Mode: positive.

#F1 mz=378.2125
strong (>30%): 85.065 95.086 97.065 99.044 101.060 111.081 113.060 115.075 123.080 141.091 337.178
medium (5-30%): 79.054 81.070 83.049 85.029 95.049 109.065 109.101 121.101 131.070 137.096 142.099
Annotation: Composition C17H32NO8+; not identified further. Observed at 10.1 min.
Fragment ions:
  m/z 79.054 C6H7+
  m/z 81.070 C6H9+
  m/z 83.049 C5H7O+
  m/z 85.029 C4H5O2+
  m/z 85.065 C5H9O+
  m/z 95.049 C6H7O+
  m/z 95.086 C7H11+
  m/z 97.065 C6H9O+
  m/z 99.044 C5H7O2+
  m/z 101.060 C5H9O2+
  m/z 109.065 C7H9O+
  m/z 109.101 C8H13+
  m/z 111.081 C7H11O+
  m/z 113.060 C6H9O2+
  m/z 115.075 C6H11O2+
  m/z 121.101 C9H13+
  m/z 131.070 C6H11O3+
  m/z 137.096 C9H13O+
  m/z 141.091 C8H13O2+
Chance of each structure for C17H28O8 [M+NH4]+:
  C(OCC(COCC1CO1)(COCC1CO1)COCC1CO1)C1CO1 0.25
  other 0.75

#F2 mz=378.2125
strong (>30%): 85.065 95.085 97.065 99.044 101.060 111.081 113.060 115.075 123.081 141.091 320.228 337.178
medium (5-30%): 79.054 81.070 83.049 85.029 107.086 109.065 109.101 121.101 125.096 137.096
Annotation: Composition C17H32NO8+; not identified further. Observed at 10.2 min.
Fragment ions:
  m/z 79.054 C6H7+
  m/z 81.070 C6H9+
  m/z 83.049 C5H7O+
  m/z 85.029 C4H5O2+
  m/z 85.065 C5H9O+
  m/z 95.085 C7H11+
  m/z 97.065 C6H9O+
  m/z 99.044 C5H7O2+
  m/z 101.060 C5H9O2+
  m/z 107.086 C8H11+
  m/z 109.065 C7H9O+
  m/z 109.101 C8H13+
  m/z 111.081 C7H11O+
  m/z 113.060 C6H9O2+
  m/z 115.075 C6H11O2+
  m/z 121.101 C9H13+
  m/z 125.096 C8H13O+
  m/z 137.096 C9H13O+
  m/z 141.091 C8H13O2+
Chance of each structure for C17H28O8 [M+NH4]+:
  C(OCC(COCC1CO1)(COCC1CO1)COCC1CO1)C1CO1 0.25
  other 0.75

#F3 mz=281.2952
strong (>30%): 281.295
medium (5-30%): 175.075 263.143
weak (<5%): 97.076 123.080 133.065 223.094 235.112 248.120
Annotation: Unknown. Observed at 10.3 min.

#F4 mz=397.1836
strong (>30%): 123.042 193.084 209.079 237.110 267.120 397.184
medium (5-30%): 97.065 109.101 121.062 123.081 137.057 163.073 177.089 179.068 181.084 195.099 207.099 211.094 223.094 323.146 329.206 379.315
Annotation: C18H30NaO8+; most likely C18H30O8 as [M+Na]+. No structure assigned. Observed at 10.6 min.
Fragment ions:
  m/z 97.065 C6H9O+
  m/z 109.101 C8H13+
  m/z 121.062 C6H10NaO+
  m/z 123.042 C5H8NaO2+
  m/z 137.057 C6H10NaO2+
  m/z 163.073 C8H12NaO2+
  m/z 177.089 C9H14NaO2+
  m/z 179.068 C8H12NaO3+
  m/z 181.084 C8H14NaO3+
  m/z 193.084 C9H14NaO3+
  m/z 195.099 C9H16NaO3+
  m/z 207.099 C10H16NaO3+ (loss of C8H14O5)
  m/z 209.079 C9H14NaO4+ (loss of C9H16O4)
  m/z 211.094 C9H16NaO4+ (loss of C9H14O4)
  m/z 223.094 C10H16NaO4+ (loss of C8H14O4)
  m/z 237.110 C11H18NaO4+ (loss of C7H12O4)
  m/z 267.120 C12H20NaO5+ (loss of C6H10O3)
  m/z 323.146 C15H24NaO6+ (loss of C3H6O2)
  m/z 397.184 C18H30NaO8+ (precursor)

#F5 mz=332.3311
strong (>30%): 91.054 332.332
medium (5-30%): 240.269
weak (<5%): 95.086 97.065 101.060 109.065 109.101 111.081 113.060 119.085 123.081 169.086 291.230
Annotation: Benzyl-dimethyl-tetradecylammonium, CCCCCCCCCCCCCC[N+](C)(C)Cc1ccccc1 or a close isomer (C23H42N, [M]+). Observed at 10.6 min.
Fragment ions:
  m/z 91.054 C7H7+
  m/z 240.269 C16H34N+ (loss of C7H8)
  m/z 332.332 C23H42N+ (precursor)
Chance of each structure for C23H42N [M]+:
  Benzyl-dimethyl-tetradecylammonium, CCCCCCCCCCCCCC[N+](C)(C)Cc1ccccc1 0.95
  other 0.05

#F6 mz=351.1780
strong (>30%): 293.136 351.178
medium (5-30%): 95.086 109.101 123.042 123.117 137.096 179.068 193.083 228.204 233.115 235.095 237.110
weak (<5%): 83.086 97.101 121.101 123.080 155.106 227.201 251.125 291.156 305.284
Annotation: C17H28NaO6+; most likely C17H28O6 as [M+Na]+. No structure assigned. Observed at 10.7 min.
Fragment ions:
  m/z 83.086 C6H11+
  m/z 95.086 C7H11+
  m/z 97.101 C7H13+
  m/z 109.101 C8H13+
  m/z 121.101 C9H13+
  m/z 123.042 C5H8NaO2+
  m/z 123.117 C9H15+
  m/z 137.096 C9H13O+
  m/z 155.106 C9H15O2+ (loss of C8H13NaO4)
  m/z 179.068 C8H12NaO3+ (loss of C9H16O3)
  m/z 193.083 C9H14NaO3+ (loss of C8H14O3)
  m/z 227.201 C14H27O2+ (loss of C3HNaO4)
  m/z 233.115 C12H18NaO3+ (loss of C5H10O3)
  m/z 235.095 C11H16NaO4+ (loss of C6H12O2)
  m/z 237.110 C11H18NaO4+ (loss of C6H10O2)
  m/z 251.125 C12H20NaO4+ (loss of C5H8O2)
  m/z 291.156 C15H24NaO4+ (loss of C2H4O2)
  m/z 293.136 C14H22NaO5+ (loss of C3H6O)
  m/z 351.178 C17H28NaO6+ (precursor)

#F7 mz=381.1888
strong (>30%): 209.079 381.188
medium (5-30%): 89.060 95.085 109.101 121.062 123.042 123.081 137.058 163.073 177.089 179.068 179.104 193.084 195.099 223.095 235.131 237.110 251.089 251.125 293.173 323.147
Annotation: C18H30NaO7+; most likely C18H30O7 as [M+Na]+. No structure assigned. Observed at 10.9 min.
Fragment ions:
  m/z 89.060 C4H9O2+
  m/z 95.085 C7H11+
  m/z 109.101 C8H13+
  m/z 121.062 C6H10NaO+
  m/z 123.042 C5H8NaO2+
  m/z 137.058 C6H10NaO2+
  m/z 163.073 C8H12NaO2+
  m/z 177.089 C9H14NaO2+
  m/z 179.068 C8H12NaO3+
  m/z 179.104 C9H16NaO2+
  m/z 193.084 C9H14NaO3+ (loss of C9H16O4)
  m/z 195.099 C9H16NaO3+ (loss of C9H14O4)
  m/z 209.079 C9H14NaO4+ (loss of C9H16O3)
  m/z 223.095 C10H16NaO4+ (loss of C8H14O3)
  m/z 235.131 C12H20NaO3+ (loss of C6H10O4)
  m/z 237.110 C11H18NaO4+ (loss of C7H12O3)
  m/z 251.089 C11H16NaO5+ (loss of C7H14O2)
  m/z 251.125 C12H20NaO4+ (loss of C6H10O3)
  m/z 293.173 C15H26NaO4+ (loss of C3H4O3)
  m/z 323.147 C15H24NaO6+ (loss of C3H6O)
  m/z 381.188 C18H30NaO7+ (precursor)

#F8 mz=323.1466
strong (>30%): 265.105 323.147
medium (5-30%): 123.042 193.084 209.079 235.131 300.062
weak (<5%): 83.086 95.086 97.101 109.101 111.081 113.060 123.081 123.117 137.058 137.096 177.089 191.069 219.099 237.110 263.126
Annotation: C15H24NaO6+; most likely C15H24O6 as [M+Na]+. No structure assigned. Observed at 10.9 min.
Fragment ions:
  m/z 83.086 C6H11+
  m/z 95.086 C7H11+
  m/z 97.101 C7H13+
  m/z 109.101 C8H13+
  m/z 111.081 C7H11O+
  m/z 113.060 C6H9O2+
  m/z 123.042 C5H8NaO2+
  m/z 123.117 C9H15+
  m/z 137.058 C6H10NaO2+ (loss of C9H14O4)
  m/z 137.096 C9H13O+ (loss of C6H11NaO5)
  m/z 177.089 C9H14NaO2+ (loss of C6H10O4)
  m/z 191.069 C9H12NaO3+ (loss of C6H12O3)
  m/z 193.084 C9H14NaO3+ (loss of C6H10O3)
  m/z 209.079 C9H14NaO4+ (loss of C6H10O2)
  m/z 219.099 C11H16NaO3+ (loss of C4H8O3)
  m/z 235.131 C12H20NaO3+ (loss of C3H4O3)
  m/z 237.110 C11H18NaO4+ (loss of C4H6O2)
  m/z 263.126 C13H20NaO4+ (loss of C2H4O2)
  m/z 265.105 C12H18NaO5+ (loss of C3H6O)
  m/z 323.147 C15H24NaO6+ (precursor)

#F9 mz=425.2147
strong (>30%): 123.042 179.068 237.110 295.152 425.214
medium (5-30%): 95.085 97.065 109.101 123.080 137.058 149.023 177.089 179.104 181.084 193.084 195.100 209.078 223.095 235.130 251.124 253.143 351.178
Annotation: C20H34NaO8+; most likely C20H34O8 as [M+Na]+. No structure assigned. Observed at 10.9 min.
Fragment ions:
  m/z 95.085 C7H11+
  m/z 97.065 C6H9O+
  m/z 109.101 C8H13+
  m/z 123.042 C5H8NaO2+
  m/z 137.058 C6H10NaO2+
  m/z 149.023 C8H5O3+
  m/z 177.089 C9H14NaO2+
  m/z 179.068 C8H12NaO3+
  m/z 179.104 C9H16NaO2+
  m/z 181.084 C8H14NaO3+
  m/z 193.084 C9H14NaO3+
  m/z 195.100 C9H16NaO3+
  m/z 209.078 C9H14NaO4+
  m/z 223.095 C10H16NaO4+
  m/z 235.130 C12H20NaO3+ (loss of C8H14O5)
  m/z 237.110 C11H18NaO4+ (loss of C9H16O4)
  m/z 253.143 C14H21O4+ (loss of C6H13NaO4)
  m/z 295.152 C14H24NaO5+ (loss of C6H10O3)
  m/z 351.178 C17H28NaO6+ (loss of C3H6O2)
  m/z 425.214 C20H34NaO8+ (precursor)

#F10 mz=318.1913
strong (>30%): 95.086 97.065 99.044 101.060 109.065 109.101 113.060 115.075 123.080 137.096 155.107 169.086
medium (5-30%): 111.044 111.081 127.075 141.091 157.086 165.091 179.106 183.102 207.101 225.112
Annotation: Composition C15H28NO6+; not identified further. Observed at 11.0 min.
Fragment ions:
  m/z 95.086 C7H11+
  m/z 97.065 C6H9O+
  m/z 99.044 C5H7O2+
  m/z 101.060 C5H9O2+
  m/z 109.065 C7H9O+
  m/z 109.101 C8H13+
  m/z 111.044 C6H7O2+
  m/z 111.081 C7H11O+
  m/z 113.060 C6H9O2+
  m/z 115.075 C6H11O2+
  m/z 127.075 C7H11O2+ (loss of C8H17NO4)
  m/z 137.096 C9H13O+ (loss of C6H15NO5)
  m/z 141.091 C8H13O2+ (loss of C7H15NO4)
  m/z 155.107 C9H15O2+ (loss of C6H13NO4)
  m/z 157.086 C8H13O3+ (loss of C7H15NO3)
  m/z 165.091 C10H13O2+ (loss of C5H15NO4)
  m/z 169.086 C9H13O3+ (loss of C6H15NO3)
  m/z 183.102 C10H15O3+ (loss of C5H13NO3)
  m/z 207.101 C12H15O3+ (loss of C3H13NO3)
  m/z 225.112 C12H17O4+ (loss of C3H11NO2)

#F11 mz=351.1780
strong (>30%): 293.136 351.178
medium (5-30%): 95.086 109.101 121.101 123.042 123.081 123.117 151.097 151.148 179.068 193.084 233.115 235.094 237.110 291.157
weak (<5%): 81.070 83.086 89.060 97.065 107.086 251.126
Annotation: C17H28NaO6+; most likely C17H28O6 as [M+Na]+. No structure assigned. Observed at 11.0 min.
Fragment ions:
  m/z 89.060 C4H9O2+
  m/z 95.086 C7H11+
  m/z 109.101 C8H13+
  m/z 121.101 C9H13+
  m/z 123.042 C5H8NaO2+
  m/z 123.117 C9H15+
  m/z 151.097 C6H15O4+
  m/z 151.148 C11H19+
  m/z 179.068 C8H12NaO3+ (loss of C9H16O3)
  m/z 193.084 C9H14NaO3+ (loss of C8H14O3)
  m/z 233.115 C12H18NaO3+ (loss of C5H10O3)
  m/z 235.094 C11H16NaO4+ (loss of C6H12O2)
  m/z 237.110 C11H18NaO4+ (loss of C6H10O2)
  m/z 251.126 C12H20NaO4+ (loss of C5H8O2)
  m/z 291.157 C15H24NaO4+ (loss of C2H4O2)
  m/z 293.136 C14H22NaO5+ (loss of C3H6O)
  m/z 351.178 C17H28NaO6+ (precursor)

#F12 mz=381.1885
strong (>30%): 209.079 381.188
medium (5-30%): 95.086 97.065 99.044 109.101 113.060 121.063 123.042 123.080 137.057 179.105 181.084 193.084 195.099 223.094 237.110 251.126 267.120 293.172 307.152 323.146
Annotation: C18H30NaO7+; most likely C18H30O7 as [M+Na]+. No structure assigned. Observed at 11.0 min.
Fragment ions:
  m/z 95.086 C7H11+
  m/z 97.065 C6H9O+
  m/z 99.044 C5H7O2+
  m/z 109.101 C8H13+
  m/z 113.060 C6H9O2+
  m/z 121.063 C6H10NaO+
  m/z 123.042 C5H8NaO2+
  m/z 137.057 C6H10NaO2+
  m/z 179.105 C9H16NaO2+
  m/z 181.084 C8H14NaO3+
  m/z 193.084 C9H14NaO3+ (loss of C9H16O4)
  m/z 195.099 C9H16NaO3+ (loss of C9H14O4)
  m/z 209.079 C9H14NaO4+ (loss of C9H16O3)
  m/z 223.094 C10H16NaO4+ (loss of C8H14O3)
  m/z 237.110 C11H18NaO4+ (loss of C7H12O3)
  m/z 251.126 C12H20NaO4+ (loss of C6H10O3)
  m/z 267.120 C12H20NaO5+ (loss of C6H10O2)
  m/z 293.172 C15H26NaO4+ (loss of C3H4O3)
  m/z 307.152 C15H24NaO5+ (loss of C3H6O2)
  m/z 323.146 C15H24NaO6+ (loss of C3H6O)
  m/z 381.188 C18H30NaO7+ (precursor)

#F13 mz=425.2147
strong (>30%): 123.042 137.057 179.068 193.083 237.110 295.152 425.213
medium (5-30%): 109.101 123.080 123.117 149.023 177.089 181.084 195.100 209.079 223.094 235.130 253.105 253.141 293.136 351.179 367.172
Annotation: C20H34NaO8+; most likely C20H34O8 as [M+Na]+. No structure assigned. Observed at 11.0 min.
Fragment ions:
  m/z 109.101 C8H13+
  m/z 123.042 C5H8NaO2+
  m/z 123.117 C9H15+
  m/z 137.057 C6H10NaO2+
  m/z 149.023 C8H5O3+
  m/z 177.089 C9H14NaO2+
  m/z 179.068 C8H12NaO3+
  m/z 181.084 C8H14NaO3+
  m/z 193.083 C9H14NaO3+
  m/z 195.100 C9H16NaO3+
  m/z 209.079 C9H14NaO4+
  m/z 223.094 C10H16NaO4+
  m/z 235.130 C12H20NaO3+ (loss of C8H14O5)
  m/z 237.110 C11H18NaO4+ (loss of C9H16O4)
  m/z 253.105 C11H18NaO5+ (loss of C9H16O3)
  m/z 253.141 C12H22NaO4+ (loss of C8H12O4)
  m/z 293.136 C14H22NaO5+ (loss of C6H12O3)
  m/z 295.152 C14H24NaO5+ (loss of C6H10O3)
  m/z 351.179 C17H28NaO6+ (loss of C3H6O2)
  m/z 367.172 C17H28NaO7+ (loss of C3H6O)
  m/z 425.213 C20H34NaO8+ (precursor)

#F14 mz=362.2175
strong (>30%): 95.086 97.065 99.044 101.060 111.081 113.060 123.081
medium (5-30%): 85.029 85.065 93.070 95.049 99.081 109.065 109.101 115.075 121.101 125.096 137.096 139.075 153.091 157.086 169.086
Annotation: C17H32NO7+; most likely C17H28O7 as [M+NH4]+. No structure assigned. Observed at 11.1 min.
Fragment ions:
  m/z 85.029 C4H5O2+
  m/z 85.065 C5H9O+
  m/z 93.070 C7H9+
  m/z 95.049 C6H7O+
  m/z 95.086 C7H11+
  m/z 97.065 C6H9O+
  m/z 99.044 C5H7O2+
  m/z 99.081 C6H11O+
  m/z 101.060 C5H9O2+
  m/z 109.065 C7H9O+
  m/z 109.101 C8H13+
  m/z 111.081 C7H11O+
  m/z 113.060 C6H9O2+
  m/z 115.075 C6H11O2+
  m/z 121.101 C9H13+
  m/z 125.096 C8H13O+
  m/z 137.096 C9H13O+
  m/z 139.075 C8H11O2+
  m/z 153.091 C9H13O2+
  m/z 157.086 C8H13O3+
  m/z 169.086 C9H13O3+ (loss of C8H19NO4)

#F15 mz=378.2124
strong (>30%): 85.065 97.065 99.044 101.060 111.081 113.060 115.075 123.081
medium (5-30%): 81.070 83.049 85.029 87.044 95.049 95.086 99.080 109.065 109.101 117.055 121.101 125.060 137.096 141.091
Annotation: Composition C17H32NO8+; not identified further. Observed at 11.2 min.
Fragment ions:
  m/z 81.070 C6H9+
  m/z 83.049 C5H7O+
  m/z 85.029 C4H5O2+
  m/z 85.065 C5H9O+
  m/z 87.044 C4H7O2+
  m/z 95.049 C6H7O+
  m/z 95.086 C7H11+
  m/z 97.065 C6H9O+
  m/z 99.044 C5H7O2+
  m/z 99.080 C6H11O+
  m/z 101.060 C5H9O2+
  m/z 109.065 C7H9O+
  m/z 109.101 C8H13+
  m/z 111.081 C7H11O+
  m/z 113.060 C6H9O2+
  m/z 115.075 C6H11O2+
  m/z 117.055 C5H9O3+
  m/z 121.101 C9H13+
  m/z 125.060 C7H9O2+
  m/z 137.096 C9H13O+
  m/z 141.091 C8H13O2+
Chance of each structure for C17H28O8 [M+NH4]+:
  C(OCC(COCC1CO1)(COCC1CO1)COCC1CO1)C1CO1 0.25
  other 0.75

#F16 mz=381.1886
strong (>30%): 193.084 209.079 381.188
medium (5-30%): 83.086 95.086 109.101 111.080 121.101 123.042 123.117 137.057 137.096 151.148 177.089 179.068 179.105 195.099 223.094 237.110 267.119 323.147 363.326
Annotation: C18H30NaO7+; most likely C18H30O7 as [M+Na]+. No structure assigned. Observed at 11.2 min.
Fragment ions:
  m/z 83.086 C6H11+
  m/z 95.086 C7H11+
  m/z 109.101 C8H13+
  m/z 111.080 C7H11O+
  m/z 121.101 C9H13+
  m/z 123.042 C5H8NaO2+
  m/z 123.117 C9H15+
  m/z 137.057 C6H10NaO2+
  m/z 137.096 C9H13O+
  m/z 151.148 C11H19+
  m/z 177.089 C9H14NaO2+
  m/z 179.068 C8H12NaO3+
  m/z 179.105 C9H16NaO2+
  m/z 193.084 C9H14NaO3+ (loss of C9H16O4)
  m/z 195.099 C9H16NaO3+ (loss of C9H14O4)
  m/z 209.079 C9H14NaO4+ (loss of C9H16O3)
  m/z 223.094 C10H16NaO4+ (loss of C8H14O3)
  m/z 237.110 C11H18NaO4+ (loss of C7H12O3)
  m/z 323.147 C15H24NaO6+ (loss of C3H6O)
  m/z 381.188 C18H30NaO7+ (precursor)

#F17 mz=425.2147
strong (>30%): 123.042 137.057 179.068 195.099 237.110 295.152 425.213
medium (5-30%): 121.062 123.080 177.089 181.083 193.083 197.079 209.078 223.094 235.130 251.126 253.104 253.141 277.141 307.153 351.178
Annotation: C20H34NaO8+; most likely C20H34O8 as [M+Na]+. No structure assigned. Observed at 11.2 min.
Fragment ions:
  m/z 121.062 C6H10NaO+
  m/z 123.042 C5H8NaO2+
  m/z 137.057 C6H10NaO2+
  m/z 177.089 C9H14NaO2+
  m/z 179.068 C8H12NaO3+
  m/z 181.083 C8H14NaO3+
  m/z 193.083 C9H14NaO3+
  m/z 195.099 C9H16NaO3+
  m/z 197.079 C8H14NaO4+
  m/z 209.078 C9H14NaO4+
  m/z 223.094 C10H16NaO4+
  m/z 235.130 C12H20NaO3+ (loss of C8H14O5)
  m/z 237.110 C11H18NaO4+ (loss of C9H16O4)
  m/z 251.126 C12H20NaO4+ (loss of C8H14O4)
  m/z 253.104 C11H18NaO5+ (loss of C9H16O3)
  m/z 253.141 C12H22NaO4+ (loss of C8H12O4)
  m/z 277.141 C14H22NaO4+ (loss of C6H12O4)
  m/z 295.152 C14H24NaO5+ (loss of C6H10O3)
  m/z 307.153 C15H24NaO5+ (loss of C5H10O3)
  m/z 351.178 C17H28NaO6+ (loss of C3H6O2)
  m/z 425.213 C20H34NaO8+ (precursor)

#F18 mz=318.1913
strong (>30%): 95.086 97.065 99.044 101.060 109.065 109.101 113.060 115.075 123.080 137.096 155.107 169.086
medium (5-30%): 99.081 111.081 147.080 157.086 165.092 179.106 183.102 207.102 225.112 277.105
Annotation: Composition C15H28NO6+; not identified further. Observed at 11.3 min.
Fragment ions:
  m/z 95.086 C7H11+
  m/z 97.065 C6H9O+
  m/z 99.044 C5H7O2+
  m/z 99.081 C6H11O+
  m/z 101.060 C5H9O2+
  m/z 109.065 C7H9O+
  m/z 109.101 C8H13+
  m/z 111.081 C7H11O+
  m/z 113.060 C6H9O2+
  m/z 115.075 C6H11O2+
  m/z 137.096 C9H13O+ (loss of C6H15NO5)
  m/z 147.080 C10H11O+ (loss of C5H17NO5)
  m/z 155.107 C9H15O2+ (loss of C6H13NO4)
  m/z 157.086 C8H13O3+ (loss of C7H15NO3)
  m/z 165.092 C10H13O2+ (loss of C5H15NO4)
  m/z 169.086 C9H13O3+ (loss of C6H15NO3)
  m/z 183.102 C10H15O3+ (loss of C5H13NO3)
  m/z 207.102 C12H15O3+ (loss of C3H13NO3)
  m/z 225.112 C12H17O4+ (loss of C3H11NO2)

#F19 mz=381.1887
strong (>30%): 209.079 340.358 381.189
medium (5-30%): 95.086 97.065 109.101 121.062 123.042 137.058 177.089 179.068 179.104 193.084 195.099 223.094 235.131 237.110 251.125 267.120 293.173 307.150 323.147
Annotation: C18H30NaO7+; most likely C18H30O7 as [M+Na]+. No structure assigned. Observed at 11.3 min.
Fragment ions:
  m/z 95.086 C7H11+
  m/z 97.065 C6H9O+
  m/z 109.101 C8H13+
  m/z 121.062 C6H10NaO+
  m/z 123.042 C5H8NaO2+
  m/z 137.058 C6H10NaO2+
  m/z 177.089 C9H14NaO2+
  m/z 179.068 C8H12NaO3+
  m/z 179.104 C9H16NaO2+
  m/z 193.084 C9H14NaO3+ (loss of C9H16O4)
  m/z 195.099 C9H16NaO3+ (loss of C9H14O4)
  m/z 209.079 C9H14NaO4+ (loss of C9H16O3)
  m/z 223.094 C10H16NaO4+ (loss of C8H14O3)
  m/z 235.131 C12H20NaO3+ (loss of C6H10O4)
  m/z 237.110 C11H18NaO4+ (loss of C7H12O3)
  m/z 251.125 C12H20NaO4+ (loss of C6H10O3)
  m/z 267.120 C12H20NaO5+ (loss of C6H10O2)
  m/z 293.173 C15H26NaO4+ (loss of C3H4O3)
  m/z 323.147 C15H24NaO6+ (loss of C3H6O)
  m/z 381.189 C18H30NaO7+ (precursor)

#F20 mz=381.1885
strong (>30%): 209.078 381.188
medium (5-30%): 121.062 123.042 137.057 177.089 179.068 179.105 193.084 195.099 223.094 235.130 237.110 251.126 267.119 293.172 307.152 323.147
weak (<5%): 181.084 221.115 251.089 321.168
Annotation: C18H30NaO7+; most likely C18H30O7 as [M+Na]+. No structure assigned. Observed at 11.4 min.
Fragment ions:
  m/z 121.062 C6H10NaO+
  m/z 123.042 C5H8NaO2+
  m/z 137.057 C6H10NaO2+
  m/z 177.089 C9H14NaO2+
  m/z 179.068 C8H12NaO3+
  m/z 179.105 C9H16NaO2+
  m/z 181.084 C8H14NaO3+
  m/z 193.084 C9H14NaO3+ (loss of C9H16O4)
  m/z 195.099 C9H16NaO3+ (loss of C9H14O4)
  m/z 209.078 C9H14NaO4+ (loss of C9H16O3)
  m/z 221.115 C11H18NaO3+ (loss of C7H12O4)
  m/z 223.094 C10H16NaO4+ (loss of C8H14O3)
  m/z 235.130 C12H20NaO3+ (loss of C6H10O4)
  m/z 237.110 C11H18NaO4+ (loss of C7H12O3)
  m/z 251.089 C11H16NaO5+ (loss of C7H14O2)
  m/z 251.126 C12H20NaO4+ (loss of C6H10O3)
  m/z 267.119 C12H20NaO5+ (loss of C6H10O2)
  m/z 293.172 C15H26NaO4+ (loss of C3H4O3)
  m/z 307.152 C15H24NaO5+ (loss of C3H6O2)
  m/z 321.168 C16H26NaO5+ (loss of C2H4O2)
  m/z 323.147 C15H24NaO6+ (loss of C3H6O)
  m/z 381.188 C18H30NaO7+ (precursor)

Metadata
Source given for the study: environmental samples
MS platform: Q Exactive
Setting: dark incubation experiment
Extract: PPL solid-phase extraction, methanol eluate
Material: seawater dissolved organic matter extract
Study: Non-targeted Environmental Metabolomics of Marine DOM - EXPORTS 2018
